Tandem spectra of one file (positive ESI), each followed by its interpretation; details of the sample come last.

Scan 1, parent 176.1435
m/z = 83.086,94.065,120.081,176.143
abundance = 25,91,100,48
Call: Ion formula C12H18N+; adduct and structure open. Retention 5.1 min.
Peak formulas, by exact mass: 83.086 C6H11+ loss of C6H7N; 94.065 C6H8N+ loss of C6H10; 120.081 C8H10N+ loss of C4H8; 176.143 precursor

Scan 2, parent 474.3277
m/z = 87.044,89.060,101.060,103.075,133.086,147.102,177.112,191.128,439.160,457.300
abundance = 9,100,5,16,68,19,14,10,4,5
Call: Ion C21H48NO10+, likely [M+NH4]+ of C21H44O10; structure open. Class: Organooxygen compounds. Retention 5.2 min.
Candidates for C21H44O10 [M+NH4]+, with the chance of each: 12% CCOCCOCCOCCOCCOCCOCCOCCOCCOCCOC; 88% something else
Peak formulas, by exact mass: 87.044 C4H7O2+; 89.060 C4H9O2+; 101.060 C5H9O2+; 103.075 C5H11O2+; 133.086 C6H13O3+; 147.102 C7H15O3+; 177.112 C8H17O4+; 191.128 C9H19O4+; 457.300 C21H45O10+ loss of NH3

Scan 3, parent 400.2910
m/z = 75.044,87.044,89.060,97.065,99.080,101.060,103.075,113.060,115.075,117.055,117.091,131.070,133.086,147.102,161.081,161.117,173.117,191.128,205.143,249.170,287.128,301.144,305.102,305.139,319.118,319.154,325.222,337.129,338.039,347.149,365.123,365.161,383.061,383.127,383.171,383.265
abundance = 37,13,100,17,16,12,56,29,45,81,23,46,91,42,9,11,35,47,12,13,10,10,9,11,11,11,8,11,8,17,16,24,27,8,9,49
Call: Ion C18H42NO8+, likely [M+NH4]+ of C18H38O8; structure open. Retention 5.2 min.
Peak formulas, by exact mass: 75.044 C3H7O2+; 87.044 C4H7O2+; 89.060 C4H9O2+; 97.065 C6H9O+; 99.080 C6H11O+; 101.060 C5H9O2+; 103.075 C5H11O2+; 113.060 C6H9O2+; 115.075 C6H11O2+; 117.055 C5H9O3+; 117.091 C6H13O2+; 131.070 C6H11O3+; 133.086 C6H13O3+; 147.102 C7H15O3+; 161.081 C7H13O4+; 161.117 C8H17O3+; 173.117 C9H17O3+; 191.128 C9H19O4+; 205.143 C10H21O4+ loss of C8H21NO4; 325.222 C15H33O7+ loss of C3H9NO; 383.265 C18H39O8+ loss of NH3

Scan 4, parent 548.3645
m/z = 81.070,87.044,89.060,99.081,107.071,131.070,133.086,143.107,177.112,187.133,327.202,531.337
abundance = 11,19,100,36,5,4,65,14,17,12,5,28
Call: Ion C24H54NO12+, likely [M+NH4]+ of C24H50O12; structure open. Class: Organooxygen compounds. Retention 5.2 min.
Peak formulas, by exact mass: 81.070 C6H9+; 87.044 C4H7O2+; 89.060 C4H9O2+; 99.081 C6H11O+; 107.071 C4H11O3+; 131.070 C6H11O3+; 133.086 C6H13O3+; 143.107 C8H15O2+; 177.112 C8H17O4+; 187.133 C10H19O3+; 327.202 C14H31O8+; 531.337 C24H51O12+ loss of NH3

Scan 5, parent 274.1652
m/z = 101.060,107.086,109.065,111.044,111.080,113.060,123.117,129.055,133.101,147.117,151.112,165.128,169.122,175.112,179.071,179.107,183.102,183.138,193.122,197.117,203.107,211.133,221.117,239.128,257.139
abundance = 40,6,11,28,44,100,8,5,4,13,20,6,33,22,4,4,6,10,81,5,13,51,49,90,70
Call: Ion C13H24NO5+, likely [M+NH4]+ of C13H20O5; structure open. Retention 5.2 min.
Candidates for C13H20O5 [M+NH4]+, with the chance of each: 37% CC1CC(C)(C2OC(=O)C(C)C(O)C2C)OC1=O; 8% CC(=O)C1(C)CC2(O)CC(C)(C(C)=O)OC2(C)O1; 55% something else
Peak formulas, by exact mass: 101.060 C5H9O2+ loss of C8H15NO3; 107.086 C8H11+ loss of C5H13NO5; 109.065 C7H9O+ loss of C6H15NO4; 111.044 C6H7O2+ loss of C7H17NO3; 111.080 C7H11O+ loss of C6H13NO4; 113.060 C6H9O2+ loss of C7H15NO3; 123.117 C9H15+ loss of C4H9NO5; 129.055 C6H9O3+ loss of C7H15NO2; 133.101 C10H13+ loss of C3H11NO5; 147.117 C11H15+ loss of C2H9NO5; 151.112 C10H15O+ loss of C3H9NO4; 165.128 C11H17O+ loss of C2H7NO4; 169.122 C10H17O2+ loss of C3H7NO3; 175.112 C12H15O+ loss of CH9NO4; 179.071 C10H11O3+ loss of C3H13NO2; 179.107 C11H15O2+ loss of C2H9NO3; 183.102 C10H15O3+ loss of C3H9NO2; 183.138 C11H19O2+ loss of C2H5NO3; 193.122 C12H17O2+ loss of CH7NO3; 197.117 C11H17O3+ loss of C2H7NO2; 203.107 C13H15O2+ loss of H9NO3; 211.133 C12H19O3+ loss of CH5NO2; 221.117 C13H17O3+ loss of 2 H2O + NH3; 239.128 C13H19O4+ loss of H2O + NH3; 257.139 C13H21O5+ loss of NH3

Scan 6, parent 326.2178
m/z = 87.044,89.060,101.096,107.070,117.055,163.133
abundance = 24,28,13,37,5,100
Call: Ion C14H32NO7+, likely [M+NH4]+ of C14H28O7; structure open. Class: Organooxygen compounds. Retention 5.2 min.
Candidates for C14H28O7 [M+NH4]+, with the chance of each: 14% CCCCOCCOCCOC1OC(C)C(O)C(O)C1O (in silico); 5% CC(C)COCCOCCOC1OC(C)C(O)C(O)C1O; 81% something else
Peak formulas, by exact mass: 87.044 C4H7O2+; 89.060 C4H9O2+; 101.096 C6H13O+; 107.070 C4H11O3+; 117.055 C5H9O3+; 163.133 C8H19O3+ loss of C6H13NO4

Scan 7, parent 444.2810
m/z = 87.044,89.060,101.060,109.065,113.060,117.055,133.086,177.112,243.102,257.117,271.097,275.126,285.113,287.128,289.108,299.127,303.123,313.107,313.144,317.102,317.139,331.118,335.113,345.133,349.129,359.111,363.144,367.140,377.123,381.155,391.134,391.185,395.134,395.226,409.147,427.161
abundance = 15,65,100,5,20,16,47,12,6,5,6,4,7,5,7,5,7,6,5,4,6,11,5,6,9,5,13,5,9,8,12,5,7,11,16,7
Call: Ion C19H42NO10+, likely [M+NH4]+ of C19H38O10; structure open. Retention 5.2 min.
Candidates for C19H38O10 [M+NH4]+, with the chance of each: 7% COC(=O)CCCOCCOCCOCCOCCOCCOCCOCCO (in silico); 6% CCOC(=O)CCOCCOCCOCCOCCOCCOCCOCCO; 87% something else
Peak formulas, by exact mass: 87.044 C4H7O2+; 89.060 C4H9O2+; 101.060 C5H9O2+; 109.065 C7H9O+; 113.060 C6H9O2+; 117.055 C5H9O3+; 133.086 C6H13O3+; 177.112 C8H17O4+; 243.102 C15H15O3+

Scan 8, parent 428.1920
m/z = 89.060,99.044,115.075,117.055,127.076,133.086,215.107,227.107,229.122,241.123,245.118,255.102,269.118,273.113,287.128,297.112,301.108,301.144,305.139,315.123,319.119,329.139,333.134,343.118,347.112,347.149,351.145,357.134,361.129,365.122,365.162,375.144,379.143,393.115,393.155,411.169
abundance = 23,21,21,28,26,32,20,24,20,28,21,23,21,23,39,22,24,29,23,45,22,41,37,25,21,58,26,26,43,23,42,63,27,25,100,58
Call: Ion C20H30NO9+, likely [M+NH4]+ of C20H26O9; structure open. Retention 5.2 min.
Peak formulas, by exact mass: 89.060 C4H9O2+; 99.044 C5H7O2+; 115.075 C6H11O2+; 117.055 C5H9O3+; 127.076 C7H11O2+; 133.086 C6H13O3+; 215.107 C14H15O2+; 227.107 C15H15O2+; 229.122 C15H17O2+ loss of C5H13NO7; 245.118 C15H17O3+ loss of C5H13NO6; 269.118 C17H17O3+ loss of C3H13NO6; 287.128 C17H19O4+ loss of C3H11NO5; 297.112 C18H17O4+ loss of C2H13NO5; 301.108 C17H17O5+ loss of C3H13NO4; 301.144 C18H21O4+ loss of C2H9NO5; 305.139 C17H21O5+ loss of C3H9NO4; 315.123 C18H19O5+ loss of C2H11NO4; 319.119 C17H19O6+ loss of C3H11NO3; 329.139 C19H21O5+ loss of CH9NO4; 333.134 C18H21O6+ loss of C2H9NO3; 343.118 C19H19O6+ loss of CH11NO3; 347.112 C18H19O7+ loss of C2H11NO2; 347.149 C19H23O6+ loss of CH7NO3; 351.145 C18H23O7+ loss of C2H7NO2; 357.134 C20H21O6+ loss of H9NO3; 361.129 C19H21O7+ loss of CH9NO2; 375.144 C20H23O7+ loss of 2 H2O + NH3; 393.155 C20H25O8+ loss of H2O + NH3

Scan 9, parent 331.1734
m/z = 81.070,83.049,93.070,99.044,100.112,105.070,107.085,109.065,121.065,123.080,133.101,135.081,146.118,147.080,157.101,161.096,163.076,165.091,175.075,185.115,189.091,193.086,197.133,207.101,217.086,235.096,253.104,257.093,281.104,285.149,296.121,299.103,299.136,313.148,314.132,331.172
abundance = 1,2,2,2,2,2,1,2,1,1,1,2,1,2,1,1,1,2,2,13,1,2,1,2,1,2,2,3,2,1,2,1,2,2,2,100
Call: Ion C14H28NaO7+, likely [M+Na]+ of C14H28O7; structure open. Another ion of the same compound would help confirm this. Retention 5.2 min.
Peak formulas, by exact mass: 81.070 C6H9+; 83.049 C5H7O+; 93.070 C7H9+; 99.044 C5H7O2+; 105.070 C8H9+; 107.085 C8H11+; 109.065 C7H9O+; 121.065 C8H9O+; 123.080 C8H11O+; 133.101 C10H13+ loss of C4H15NaO7; 135.081 C9H11O+ loss of C5H17NaO6; 147.080 C10H11O+ loss of C4H17NaO6; 157.101 C12H13+ loss of C2H15NaO7; 161.096 C11H13O+ loss of C3H15NaO6; 163.076 C10H11O2+ loss of C4H17NaO5; 165.091 C10H13O2+ loss of C4H15NaO5; 175.075 C11H11O2+ loss of C3H17NaO5; 185.115 C8H18NaO3+ loss of C6H10O4; 189.091 C12H13O2+ loss of C2H15NaO5; 193.086 C11H13O3+ loss of C3H15NaO4; 331.172 precursor

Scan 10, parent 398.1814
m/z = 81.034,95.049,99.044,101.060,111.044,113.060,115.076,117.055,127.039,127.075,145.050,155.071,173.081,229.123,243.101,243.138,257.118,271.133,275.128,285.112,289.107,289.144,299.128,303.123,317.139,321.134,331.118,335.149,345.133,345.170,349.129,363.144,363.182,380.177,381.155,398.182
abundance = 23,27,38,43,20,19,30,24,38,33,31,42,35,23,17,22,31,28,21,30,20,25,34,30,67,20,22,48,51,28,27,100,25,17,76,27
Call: Ion C19H28NO8+, likely [M+NH4]+ of C19H24O8; structure open. Retention 5.2 min.
Peak formulas, by exact mass: 81.034 C5H5O+; 95.049 C6H7O+; 99.044 C5H7O2+; 101.060 C5H9O2+; 111.044 C6H7O2+; 113.060 C6H9O2+; 115.076 C6H11O2+; 117.055 C5H9O3+; 127.039 C6H7O3+; 127.075 C7H11O2+; 145.050 C6H9O4+; 155.071 C8H11O3+; 173.081 C8H13O4+; 229.123 C15H17O2+ loss of C4H11NO6; 243.138 C16H19O2+ loss of C3H9NO6; 257.118 C16H17O3+ loss of C3H11NO5; 271.133 C17H19O3+ loss of C2H9NO5; 275.128 C16H19O4+ loss of C3H9NO4; 285.112 C17H17O4+ loss of C2H11NO4; 289.107 C16H17O5+ loss of C3H11NO3; 289.144 C17H21O4+ loss of C2H7NO4; 299.128 C18H19O4+ loss of CH9NO4; 303.123 C17H19O5+ loss of C2H9NO3; 317.139 C18H21O5+ loss of CH7NO3; 321.134 C17H21O6+ loss of C2H7NO2; 331.118 C18H19O6+ loss of CH9NO2; 335.149 C18H23O6+ loss of CH5NO2; 345.133 C19H21O6+ loss of 2 H2O + NH3; 349.129 C18H21O7+ loss of CH7NO; 363.144 C19H23O7+ loss of H2O + NH3; 381.155 C19H25O8+ loss of NH3; 398.182 precursor

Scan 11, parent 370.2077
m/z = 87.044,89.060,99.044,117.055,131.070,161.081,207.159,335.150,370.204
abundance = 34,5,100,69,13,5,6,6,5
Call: Ion C15H32NO9+, likely [M+NH4]+ of C15H28O9; structure open. Retention 5.2 min.
Candidates for C15H28O9 [M+NH4]+, with the chance of each: 10% COC(=O)CCOCCOCCOCCOCCOCCC(=O)O; 4% COC(=O)CCOCCOCCOCCOCCOCC(=O)OC; 86% something else
Peak formulas, by exact mass: 87.044 C4H7O2+; 89.060 C4H9O2+; 99.044 C5H7O2+; 117.055 C5H9O3+; 131.070 C6H11O3+; 161.081 C7H13O4+; 207.159 C10H23O4+ loss of C5H9NO5; 370.204 precursor

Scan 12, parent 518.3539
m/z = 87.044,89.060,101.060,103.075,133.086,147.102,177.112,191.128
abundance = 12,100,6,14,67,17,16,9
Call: Ion C23H52NO11+, likely [M+NH4]+ of C23H48O11; structure open. Retention 5.2 min.
Peak formulas, by exact mass: 87.044 C4H7O2+; 89.060 C4H9O2+; 101.060 C5H9O2+; 103.075 C5H11O2+; 133.086 C6H13O3+; 147.102 C7H15O3+; 177.112 C8H17O4+; 191.128 C9H19O4+

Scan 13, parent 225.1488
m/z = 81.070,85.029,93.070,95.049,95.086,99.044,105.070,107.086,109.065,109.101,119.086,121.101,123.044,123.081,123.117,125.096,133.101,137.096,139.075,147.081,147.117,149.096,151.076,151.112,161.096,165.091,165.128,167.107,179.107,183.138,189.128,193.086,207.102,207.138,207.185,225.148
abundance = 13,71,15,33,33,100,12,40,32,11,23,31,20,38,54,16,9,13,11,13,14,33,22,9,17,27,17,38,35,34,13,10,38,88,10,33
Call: Ion formula C13H21O3+; adduct and structure open. Retention 5.2 min.
Peak formulas, by exact mass: 81.070 C6H9+ loss of C7H12O3; 85.029 C4H5O2+ loss of C9H16O; 93.070 C7H9+ loss of C6H12O3; 95.049 C6H7O+ loss of C7H14O2; 95.086 C7H11+ loss of C6H10O3; 99.044 C5H7O2+ loss of C8H14O; 105.070 C8H9+ loss of C5H12O3; 107.086 C8H11+ loss of C5H10O3; 109.065 C7H9O+ loss of C6H12O2; 109.101 C8H13+ loss of C5H8O3; 119.086 C9H11+ loss of C4H10O3; 121.101 C9H13+ loss of C4H8O3; 123.044 C7H7O2+ loss of C6H14O; 123.081 C8H11O+ loss of C5H10O2; 123.117 C9H15+ loss of C4H6O3; 125.096 C8H13O+ loss of C5H8O2; 133.101 C10H13+ loss of C3H8O3; 137.096 C9H13O+ loss of C4H8O2; 139.075 C8H11O2+ loss of C5H10O; 147.081 C10H11O+ loss of C3H10O2; 147.117 C11H15+ loss of C2H6O3; 149.096 C10H13O+ loss of C3H8O2; 151.076 C9H11O2+ loss of C4H10O; 151.112 C10H15O+ loss of C3H6O2; 161.096 C11H13O+ loss of C2H8O2; 165.091 C10H13O2+ loss of C3H8O; 165.128 C11H17O+ loss of C2H4O2; 167.107 C10H15O2+ loss of C3H6O; 179.107 C11H15O2+ loss of C2H6O; 183.138 C11H19O2+ loss of C2H2O; 189.128 C13H17O+ loss of 2 H2O; 207.138 C13H19O2+ loss of H2O; 225.148 precursor

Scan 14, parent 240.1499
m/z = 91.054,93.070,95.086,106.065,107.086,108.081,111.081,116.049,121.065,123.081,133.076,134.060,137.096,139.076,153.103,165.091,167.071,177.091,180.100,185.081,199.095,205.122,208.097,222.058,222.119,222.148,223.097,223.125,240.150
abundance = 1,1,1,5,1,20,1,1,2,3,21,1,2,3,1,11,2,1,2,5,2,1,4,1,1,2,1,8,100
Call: [M+H]+ of C15H17N3: Ditolylguanidine, Cc1ccccc1N=C(N)Nc1ccccc1C, or an isomer much like it. Retention 5.3 min.
Candidates for C15H17N3 [M+H]+, with the chance of each: 41% Ditolylguanidine, Cc1ccccc1N=C(N)Nc1ccccc1C; 59% something else
Peak formulas, by exact mass: 91.054 C7H7+ loss of C8H11N3; 93.070 C7H9+ loss of C8H9N3; 95.086 C7H11+ loss of C8H7N3; 106.065 C7H8N+ loss of C8H10N2; 107.086 C8H11+ loss of C7H7N3; 108.081 C7H10N+ loss of C8H8N2; 116.049 C8H6N+ loss of C7H12N2; 133.076 C8H9N2+ loss of C7H9N; 137.096 C7H11N3+•; 240.150 precursor

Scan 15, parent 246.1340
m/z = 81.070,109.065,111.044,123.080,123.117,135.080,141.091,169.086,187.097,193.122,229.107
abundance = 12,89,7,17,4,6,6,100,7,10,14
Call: Ion C11H20NO5+, likely [M+NH4]+ of C11H16O5; structure open. Retention 5.3 min.
Peak formulas, by exact mass: 81.070 C6H9+ loss of C5H11NO5; 109.065 C7H9O+ loss of C4H11NO4; 111.044 C6H7O2+ loss of C5H13NO3; 123.080 C8H11O+ loss of C3H9NO4; 123.117 C9H15+ loss of C2H5NO5; 135.080 C9H11O+ loss of C2H9NO4; 141.091 C8H13O2+ loss of C3H7NO3; 169.086 C9H13O3+ loss of C2H7NO2; 187.097 C9H15O4+ loss of C2H5NO; 229.107 C11H17O5+ loss of NH3

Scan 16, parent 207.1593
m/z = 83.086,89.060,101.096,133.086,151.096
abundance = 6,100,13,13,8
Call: Ion formula C10H23O4+; adduct and structure open. Retention 5.3 min.
Peak formulas, by exact mass: 83.086 C6H11+ loss of C4H12O4; 89.060 C4H9O2+ loss of C6H14O2; 101.096 C6H13O+ loss of C4H10O3; 133.086 C6H13O3+ loss of C4H10O; 151.096 C6H15O4+ loss of C4H8

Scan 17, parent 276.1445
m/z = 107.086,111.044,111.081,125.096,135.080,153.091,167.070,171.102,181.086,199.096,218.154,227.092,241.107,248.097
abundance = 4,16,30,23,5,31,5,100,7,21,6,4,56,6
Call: Ion formula C12H22NO6+; adduct and structure open. Possibly formed in the source. Retention 5.3 min.
Peak formulas, by exact mass: 107.086 C8H11+ loss of C4H11NO6; 111.044 C6H7O2+ loss of C6H15NO4; 111.081 C7H11O+ loss of C5H11NO5; 125.096 C8H13O+ loss of C4H9NO5; 135.080 C9H11O+ loss of C3H11NO5; 153.091 C9H13O2+ loss of C3H9NO4; 167.070 C9H11O3+ loss of C3H11NO3; 171.102 C9H15O3+ loss of C3H7NO3; 181.086 C10H13O3+ loss of C2H9NO3; 199.096 C10H15O4+ loss of C2H7NO2; 227.092 C11H15O5+ loss of CH7NO; 241.107 C12H17O5+ loss of H2O + NH3

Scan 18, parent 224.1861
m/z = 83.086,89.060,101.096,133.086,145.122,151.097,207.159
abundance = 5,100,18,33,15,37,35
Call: Triethylene glycol monobutyl ether, CCCCOCCOCCOCCO; C10H22O4, [M+NH4]+. No standard was run. Retention 5.3 min.
Candidates for C10H22O4 [M+NH4]+, with the chance of each: 96% Triethylene glycol monobutyl ether, CCCCOCCOCCOCCO; 4% something else
Peak formulas, by exact mass: 83.086 C6H11+ loss of C4H15NO4; 89.060 C4H9O2+ loss of C6H17NO2; 101.096 C6H13O+ loss of C4H13NO3; 145.122 C8H17O2+ loss of C2H9NO2; 151.097 C6H15O4+ loss of C4H11N; 207.159 C10H23O4+ loss of NH3

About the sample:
Source given for the study: environmental samples
Acquired on: Q Exactive
Study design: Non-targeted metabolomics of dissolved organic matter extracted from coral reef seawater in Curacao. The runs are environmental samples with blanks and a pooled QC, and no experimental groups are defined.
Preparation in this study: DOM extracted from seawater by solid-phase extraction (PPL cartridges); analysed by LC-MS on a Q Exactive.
Run details: material: coral reef seawater dissolved organic matter; method: Q Exactive LC-MS; setting: coral reef; extract: solid-phase extraction (PPL)
Study: DOM - Curacao Coral Reef
